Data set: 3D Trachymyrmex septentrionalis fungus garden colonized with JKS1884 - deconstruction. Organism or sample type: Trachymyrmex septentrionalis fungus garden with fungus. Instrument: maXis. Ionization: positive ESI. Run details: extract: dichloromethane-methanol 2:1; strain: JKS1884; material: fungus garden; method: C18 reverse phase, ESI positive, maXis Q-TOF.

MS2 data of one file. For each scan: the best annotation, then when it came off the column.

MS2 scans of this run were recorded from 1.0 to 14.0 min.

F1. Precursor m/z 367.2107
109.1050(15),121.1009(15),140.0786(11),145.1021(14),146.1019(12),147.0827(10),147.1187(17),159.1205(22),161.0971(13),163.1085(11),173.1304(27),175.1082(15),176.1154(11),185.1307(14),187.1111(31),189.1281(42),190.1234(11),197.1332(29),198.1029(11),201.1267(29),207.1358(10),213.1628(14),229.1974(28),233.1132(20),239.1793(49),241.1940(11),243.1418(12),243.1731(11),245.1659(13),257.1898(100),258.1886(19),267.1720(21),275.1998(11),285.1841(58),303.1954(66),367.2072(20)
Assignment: Ion C20H31O6+, likely [M+H]+ of C20H30O6; structure open. RT 3.9 min.
Peak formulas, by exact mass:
m/z 121.1009 C9H13+
m/z 145.1021 C11H13+
m/z 161.0971 C11H13O+
m/z 187.1111 C13H15O+
m/z 189.1281 C13H17O+
m/z 197.1332 C15H17+
m/z 201.1267 C14H17O+
m/z 239.1793 C18H23+
m/z 257.1898 C18H25O+
m/z 275.1998 C18H27O2+ (loss of C2H4O4)
m/z 285.1841 C19H25O2+ (loss of CH6O4)
m/z 303.1954 C19H27O3+ (loss of CH2O2 + H2O)

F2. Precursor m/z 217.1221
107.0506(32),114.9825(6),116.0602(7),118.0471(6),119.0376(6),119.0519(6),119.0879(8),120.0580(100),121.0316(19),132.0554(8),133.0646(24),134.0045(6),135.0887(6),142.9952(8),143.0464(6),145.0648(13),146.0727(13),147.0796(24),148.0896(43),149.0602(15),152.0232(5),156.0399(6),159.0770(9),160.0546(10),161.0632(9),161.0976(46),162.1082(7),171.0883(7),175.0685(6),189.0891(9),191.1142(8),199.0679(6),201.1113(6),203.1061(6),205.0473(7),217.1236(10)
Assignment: Ion formula C14H17O2+; adduct and structure open. RT 5.3 min.
Peak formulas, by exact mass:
m/z 120.0580 C8H8O+•
m/z 133.0646 C9H9O+ (loss of C5H8O)
m/z 145.0648 C10H9O+ (loss of C4H8O)
m/z 146.0727 C10H10O+•
m/z 149.0602 C9H9O2+ (loss of C5H8)
m/z 203.1061 C13H15O2+ (loss of CH2)
m/z 217.1236 C14H17O2+ precursor

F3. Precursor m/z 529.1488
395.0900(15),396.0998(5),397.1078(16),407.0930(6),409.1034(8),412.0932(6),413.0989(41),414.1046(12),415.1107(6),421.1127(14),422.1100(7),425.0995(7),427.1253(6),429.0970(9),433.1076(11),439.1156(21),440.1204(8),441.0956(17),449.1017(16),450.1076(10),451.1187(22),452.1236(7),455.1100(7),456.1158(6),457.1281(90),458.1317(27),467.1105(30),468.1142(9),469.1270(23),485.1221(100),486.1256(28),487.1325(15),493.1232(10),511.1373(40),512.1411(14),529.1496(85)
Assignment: Ion C30H25O9+, likely [M+H]+ of C30H24O9; structure open. RT 5.5 min.
Structure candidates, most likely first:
26% Chrysoaphin-sl-1, CC1OC(C)C2OC3=CC(=O)c4c(O)c5c6c7c8c9c(c(O)c1c2c9c3c47)C(=O)CC8(O)OC6C(C)OC5C as [M+H]+
12% xanthoaphin, CC1OC(C)C2OC3(O)CC(=O)c4c(O)c5c6c7c8c9c(c(O)c1c2c9c3c47)C(=O)CC8(O)OC6C(C)OC5C as [M+H-H2O]+
62% other
Peak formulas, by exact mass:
m/z 395.0900 C25H15O5+
m/z 397.1078 C25H17O5+
m/z 407.0930 C26H15O5+
m/z 429.0970 C25H17O7+
m/z 433.1076 C28H17O5+ (loss of C2H8O4)
m/z 441.0956 C26H17O7+ (loss of C4H8O2)
m/z 449.1017 C28H17O6+ (loss of C2H8O3)
m/z 451.1187 C28H19O6+ (loss of C2H6O3)
m/z 457.1281 C27H21O7+ (loss of C3H4O2)
m/z 469.1270 C28H21O7+ (loss of C2H4O2)
m/z 485.1221 C28H21O8+ (loss of C2H4O)
m/z 511.1373 C30H23O8+ (loss of H2O)
m/z 529.1496 C30H25O9+ precursor

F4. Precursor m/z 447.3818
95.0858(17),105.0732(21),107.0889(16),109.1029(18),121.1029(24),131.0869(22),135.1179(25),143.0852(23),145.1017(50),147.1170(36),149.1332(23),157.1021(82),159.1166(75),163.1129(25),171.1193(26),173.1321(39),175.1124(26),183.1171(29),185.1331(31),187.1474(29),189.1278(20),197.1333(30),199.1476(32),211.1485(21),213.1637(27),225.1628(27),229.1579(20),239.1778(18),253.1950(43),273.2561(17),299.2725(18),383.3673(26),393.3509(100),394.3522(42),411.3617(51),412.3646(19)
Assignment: Ion C29H51O3+, likely [M+H]+ of C29H50O3; structure open. Class: Steroids and steroid derivatives. RT 8.7 min.
Peak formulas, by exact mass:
m/z 95.0858 C7H11+
m/z 135.1179 C10H15+
m/z 143.0852 C11H11+
m/z 145.1017 C11H13+
m/z 147.1170 C11H15+
m/z 149.1332 C11H17+
m/z 157.1021 C12H13+
m/z 159.1166 C12H15+
m/z 163.1129 C11H15O+
m/z 173.1321 C13H17+
m/z 175.1124 C12H15O+
m/z 183.1171 C14H15+
m/z 185.1331 C14H17+
m/z 189.1278 C13H17O+
m/z 197.1333 C15H17+
m/z 199.1476 C15H19+
m/z 211.1485 C16H19+
m/z 213.1637 C16H21+
m/z 229.1579 C16H21O+
m/z 299.2725 C22H35+
m/z 383.3673 C28H47+ (loss of CH2O2 + H2O)
m/z 393.3509 C29H45+ (loss of 3 H2O)
m/z 411.3617 C29H47O+ (loss of 2 H2O)

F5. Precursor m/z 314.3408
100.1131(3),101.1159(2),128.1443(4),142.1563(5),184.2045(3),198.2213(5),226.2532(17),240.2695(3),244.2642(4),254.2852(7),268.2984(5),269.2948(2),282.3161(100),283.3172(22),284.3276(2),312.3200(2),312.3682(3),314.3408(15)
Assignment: Ion C20H44NO+, likely [M+H]+ of C20H43NO; structure open. RT 9.8 min.
Peak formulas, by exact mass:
m/z 198.2213 C13H28N+
m/z 226.2532 C15H32N+ (loss of C5H12O)
m/z 244.2642 C15H34NO+ (loss of C5H10)
m/z 254.2852 C17H36N+ (loss of C3H8O)
m/z 282.3161 C19H40N+ (loss of CH4O)
m/z 314.3408 C20H44NO+ precursor

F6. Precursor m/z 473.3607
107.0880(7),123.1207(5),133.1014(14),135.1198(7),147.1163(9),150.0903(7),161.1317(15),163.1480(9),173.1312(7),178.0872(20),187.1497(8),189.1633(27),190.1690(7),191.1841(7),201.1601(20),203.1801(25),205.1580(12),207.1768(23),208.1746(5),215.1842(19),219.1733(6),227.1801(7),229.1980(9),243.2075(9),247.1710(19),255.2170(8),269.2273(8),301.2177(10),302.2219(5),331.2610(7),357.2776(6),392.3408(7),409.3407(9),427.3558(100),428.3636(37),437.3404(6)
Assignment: Ion C30H49O4+, likely [M+H]+ of C30H48O4; structure open. Class: Prenol lipids. RT 6.6 min.
Structure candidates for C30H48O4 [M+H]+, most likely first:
15% Hederagenin, CC1(C)CCC2(C(=O)O)CCC3(C)C(=CCC4C5(C)CCC(O)C(C)(CO)C5CCC43C)C2C1
10% Maslinic acid, CC1(C)CCC2(C(=O)O)CCC3(C)C(=CCC4C5(C)CC(O)C(O)C(C)(C)C5CCC43C)C2C1
4% 24-hydroxyursolic acid, CC1CCC2(C(=O)O)CCC3(C)C(=CCC4C5(C)CCC(O)C(C)(CO)C5CCC43C)C2C1C
4% CC1(C(=O)O)C=C2C3CCC4C5(CO)CCC(O)C(C)(C)C5CCC4(C)C3(C)CCC2(C)CC1
3% Corosolic acid, CC1CCC2(C(=O)O)CCC3(C)C(=CCC4C5(C)CC(O)C(O)C(C)(C)C5CCC43C)C2C1C
64% other
Peak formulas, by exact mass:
m/z 133.1014 C10H13+
m/z 147.1163 C11H15+
m/z 163.1480 C12H19+
m/z 189.1633 C14H21+
m/z 203.1801 C15H23+
m/z 205.1580 C14H21O+
m/z 227.1801 C17H23+
m/z 247.1710 C16H23O2+
m/z 269.2273 C20H29+
m/z 301.2177 C20H29O2+
m/z 357.2776 C24H37O2+
m/z 427.3558 C29H47O2+ (loss of CH2O2)
m/z 428.3636 C29H48O2+•
m/z 437.3404 C30H45O2+ (loss of 2 H2O)

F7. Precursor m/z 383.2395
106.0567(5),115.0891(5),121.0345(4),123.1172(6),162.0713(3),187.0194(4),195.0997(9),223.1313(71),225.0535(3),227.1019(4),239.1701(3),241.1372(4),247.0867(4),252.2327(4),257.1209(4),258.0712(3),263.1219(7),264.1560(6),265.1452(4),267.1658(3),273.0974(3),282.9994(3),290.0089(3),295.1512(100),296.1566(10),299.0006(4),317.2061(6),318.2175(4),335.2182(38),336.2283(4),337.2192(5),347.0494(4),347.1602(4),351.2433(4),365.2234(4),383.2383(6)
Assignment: Ion C19H36NaO6+, likely [M+Na]+ of C19H36O6; structure open. RT 5.1 min.
Peak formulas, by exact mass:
m/z 123.1172 C9H15+
m/z 195.0997 C9H16NaO3+
m/z 223.1313 C11H20NaO3+
m/z 295.1512 C14H24NaO5+ (loss of C5H12O)
m/z 335.2182 C18H32NaO4+ (loss of CH4O2)
m/z 383.2383 C19H36NaO6+ precursor

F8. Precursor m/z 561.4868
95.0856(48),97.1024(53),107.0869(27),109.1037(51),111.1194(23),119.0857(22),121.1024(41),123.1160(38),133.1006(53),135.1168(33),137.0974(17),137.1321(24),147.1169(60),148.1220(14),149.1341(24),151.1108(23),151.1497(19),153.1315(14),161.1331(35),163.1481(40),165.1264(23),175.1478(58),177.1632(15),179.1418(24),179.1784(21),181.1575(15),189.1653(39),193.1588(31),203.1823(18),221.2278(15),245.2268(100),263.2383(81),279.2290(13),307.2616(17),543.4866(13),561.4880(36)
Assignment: Ion formula C36H65O4+; adduct and structure open. Class: Fatty Acyls. RT 7.4 min.
Peak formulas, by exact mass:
m/z 95.0856 C7H11+
m/z 119.0857 C9H11+
m/z 121.1024 C9H13+
m/z 133.1006 C10H13+
m/z 135.1168 C10H15+
m/z 137.1321 C10H17+
m/z 147.1169 C11H15+
m/z 161.1331 C12H17+
m/z 163.1481 C12H19+
m/z 175.1478 C13H19+
m/z 177.1632 C13H21+
m/z 193.1588 C13H21O+
m/z 221.2278 C16H29+
m/z 245.2268 C18H29+
m/z 263.2383 C18H31O+
m/z 561.4880 C36H65O4+ precursor
